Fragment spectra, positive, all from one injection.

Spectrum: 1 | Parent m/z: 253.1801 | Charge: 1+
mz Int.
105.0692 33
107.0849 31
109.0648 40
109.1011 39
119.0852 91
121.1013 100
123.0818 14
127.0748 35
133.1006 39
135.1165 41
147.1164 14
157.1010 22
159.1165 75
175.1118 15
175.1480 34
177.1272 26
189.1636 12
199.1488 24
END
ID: C15H25O3+; most likely C15H24O3 as [M+H]+. No structure assigned. Confidence 0.90. RT = 324 s.
Structure candidates for C15H24O3 [M+H]+, most likely first: tricinonoic acid, C=C(C=CC(CCC(C)=O)C(C)C)CCC(=O)O: 0.15 | 7-methylidene-10-oxo-4-propan-2-ylundec-5-enoic acid, C=C(C=CC(CCC(=O)O)C(C)C)CCC(C)=O: 0.08 | other: 0.77
Peaks: 105.0692 C8H9+ | 107.0849 C8H11+ | 109.0648 C7H9O+ | 109.1011 C8H13+ | 119.0852 C9H11+ | 121.1013 C9H13+ | 127.0748 C7H11O2+ | 133.1006 C10H13+ | 135.1165 C10H15+ | 147.1164 C11H15+ | 157.1010 C12H13+ | 159.1165 C12H15+ | 175.1118 C12H15O+ | 175.1480 C13H19+ | 177.1272 C12H17O+ | 189.1636 C14H21+ | 199.1488 C15H19+

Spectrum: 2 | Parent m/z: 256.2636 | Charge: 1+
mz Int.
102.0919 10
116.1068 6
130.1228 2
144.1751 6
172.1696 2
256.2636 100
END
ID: C16H34NO+; most likely C16H33NO as [M+H]+. No structure assigned. Likely class: Fatty Acyls. Confidence 0.91. RT = 682 s.
Structure candidates for C16H33NO [M+H]+, most likely first: N-undecylpentanamide, CCCCCCCCCCCNC(=O)CCCC: 0.28 | N,N-dimethyltetradecanamide, CCCCCCCCCCCCCC(=O)N(C)C: 0.08 | N-(9-methyldecyl)pentanamide, CCCCC(=O)NCCCCCCCCC(C)C: 0.06 | amylamine-C11:0, CCCCCCCCCCC(=O)NCCCCC: 0.04 | other: 0.54
Peaks: 102.0919 C5H12NO+ | 116.1068 C6H14NO+ | 130.1228 C7H16NO+ | 144.1751 C9H22N+ | 172.1696 C10H22NO+ | 256.2636 C16H34NO+ precursor

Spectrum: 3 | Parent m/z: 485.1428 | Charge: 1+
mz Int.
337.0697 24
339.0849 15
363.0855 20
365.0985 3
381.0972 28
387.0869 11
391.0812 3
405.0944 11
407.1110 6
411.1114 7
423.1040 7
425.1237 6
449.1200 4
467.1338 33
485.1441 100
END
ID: The ion is C25H25O10+. Confidence 1.00. RT = 271 s.
Peaks: 337.0697 C19H13O6+ | 339.0849 C19H15O6+ | 363.0855 C21H15O6+ | 381.0972 C21H17O7+ | 387.0869 C23H15O6+ | 391.0812 C22H15O7+ | 407.1110 C23H19O7+ | 425.1237 C23H21O8+ | 467.1338 C25H23O9+ | 485.1441 C25H25O10+ precursor

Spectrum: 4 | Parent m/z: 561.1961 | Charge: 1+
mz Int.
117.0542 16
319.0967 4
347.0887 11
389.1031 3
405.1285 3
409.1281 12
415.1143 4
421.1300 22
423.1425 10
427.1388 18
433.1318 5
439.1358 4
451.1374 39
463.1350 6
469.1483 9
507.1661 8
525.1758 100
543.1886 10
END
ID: C28H33O12+; most likely C28H32O12 as [M+H]+. No structure assigned. Confidence 0.99. RT = 327 s.
Peaks: 117.0542 C5H9O3+ | 409.1281 C23H21O7+ | 423.1425 C24H23O7+ | 427.1388 C23H23O8+ | 433.1318 C18H25O12+ | 451.1374 C25H23O8+ | 469.1483 C25H25O9+ | 507.1661 C28H27O9+ | 525.1758 C28H29O10+

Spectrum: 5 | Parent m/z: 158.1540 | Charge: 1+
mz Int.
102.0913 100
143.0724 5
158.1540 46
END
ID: The ion is C9H20NO+. Confidence 0.99. RT = 404 s.
Peaks: 102.0913 C5H12NO+ | 158.1540 C9H20NO+ precursor

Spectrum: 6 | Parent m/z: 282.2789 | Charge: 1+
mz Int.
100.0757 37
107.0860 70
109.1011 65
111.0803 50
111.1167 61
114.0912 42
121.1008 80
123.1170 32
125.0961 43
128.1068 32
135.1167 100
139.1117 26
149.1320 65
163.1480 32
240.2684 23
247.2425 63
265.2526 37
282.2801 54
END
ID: Tentative: FA 18:1 amide (C18H35NO, [M+H]+). Class: fatty acid amide. RT = 691 s.
Peaks: 100.0757 C5H10NO+ | 107.0860 C8H11+ | 109.1011 C8H13+ | 111.0803 C7H11O+ | 111.1167 C8H15+ | 114.0912 C6H12NO+ | 121.1008 C9H13+ | 123.1170 C9H15+ | 125.0961 C8H13O+ | 128.1068 C7H14NO+ | 135.1167 C10H15+ | 139.1117 C9H15O+ | 149.1320 C11H17+ | 247.2425 C18H31+ | 265.2526 C18H33O+ | 282.2801 C18H36NO+ precursor

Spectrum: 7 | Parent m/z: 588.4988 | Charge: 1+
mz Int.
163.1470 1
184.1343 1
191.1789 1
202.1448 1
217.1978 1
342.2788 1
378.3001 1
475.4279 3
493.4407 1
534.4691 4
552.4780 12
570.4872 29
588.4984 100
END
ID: C37H66NO4+; most likely C37H65NO4 as [M+H]+. No structure assigned. Likely class: Prenol lipids. Confidence 0.95. RT = 649 s.
Structure candidates for C37H65NO4 [M+H]+, most likely first: CC(=O)NCC(O)C(O)C(O)CCC(C)C1CCC2(C)C1CCC1(C)C2CCC2C3(C)CCCC(C)(C)C3CCC21C (in silico): 0.21 | other: 0.79
Peaks: 191.1789 C14H23+ | 342.2788 C23H36NO+ | 475.4279 C35H55+ | 552.4780 C37H62NO2+ | 570.4872 C37H64NO3+ | 588.4984 C37H66NO4+ precursor

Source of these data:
Species: Streptomyces sp. MBT84
Acquired on: Shimadzu 9030 QTOF mass spectrometer
Sample: time: 5 days; treatment: control (no catechol); material: agar culture extract; medium: minimal medium agar with 1% glycerol, 0.5% mannitol, 25 mM TES
Data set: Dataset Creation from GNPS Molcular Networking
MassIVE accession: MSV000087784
